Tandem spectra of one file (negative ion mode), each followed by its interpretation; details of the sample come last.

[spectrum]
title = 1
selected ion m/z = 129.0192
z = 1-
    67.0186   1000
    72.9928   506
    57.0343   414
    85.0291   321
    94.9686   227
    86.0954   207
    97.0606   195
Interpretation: The ion is C5H5O4-. Elutes at 56 s. Collision energy 35.
Assigned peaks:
- m/z 57.0343 C3H5O- (C2O3 lost)
- m/z 67.0186 C4H3O- (CH2O3 lost)
- m/z 72.9928 C2HO3- (C3H4O lost)
- m/z 85.0291 C4H5O2- (CO2 lost)

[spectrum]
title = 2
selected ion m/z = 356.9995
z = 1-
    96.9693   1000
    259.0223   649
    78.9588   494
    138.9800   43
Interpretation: The ion is C6H15O13P2-. Elutes at 58 s. Collision energy 35.
Assigned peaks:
- m/z 78.9588 O3P-
- m/z 96.9693 H2O4P-
- m/z 138.9800 C2H4O5P-
- m/z 259.0223 C6H12O9P- (H3PO4 lost)

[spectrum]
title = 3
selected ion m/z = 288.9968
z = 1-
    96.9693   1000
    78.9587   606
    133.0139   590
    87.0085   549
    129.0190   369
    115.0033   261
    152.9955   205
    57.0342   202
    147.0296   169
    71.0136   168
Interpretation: Likely formula C6H11O11P ([M-H]-, ion C6H10O11P-). Elutes at 59 s. Collision energy 35.
Assigned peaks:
- m/z 57.0342 C3H5O-
- m/z 71.0136 C3H3O2-
- m/z 78.9587 O3P-
- m/z 87.0085 C3H3O3-
- m/z 96.9693 H2O4P-
- m/z 115.0033 C4H3O4-
- m/z 129.0190 C5H5O4-
- m/z 133.0139 C4H5O5-
- m/z 147.0296 C5H7O5-
- m/z 152.9955 C3H6O5P-
Structure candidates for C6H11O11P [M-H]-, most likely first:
- 0.24 2,3,4-trihydroxy-5-phosphonooxyhexanedioic acid, O=C(O)C(O)C(O)C(O)C(OP(=O)(O)O)C(=O)O
- 0.11 2,3,5-trihydroxy-4-phosphonooxyadipic acid, O=C(O)C(O)C(O)C(OP(=O)(O)O)C(O)C(=O)O
- 0.65 none of these

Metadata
Sample origin: Homo sapiens
Instrument: Thermo Fusion Tribrid Orbitrap
Clinical group: ulcerative colitis
Treatment: before FMT-AID
Material: colon biopsy
Sample metadata: sample source: Biopsy; factor: Pre-FMT; chromatography: Reversed phase; ACQUITY UPLC CSH C18 (100 x 1 mm, 1.7 um)
Title: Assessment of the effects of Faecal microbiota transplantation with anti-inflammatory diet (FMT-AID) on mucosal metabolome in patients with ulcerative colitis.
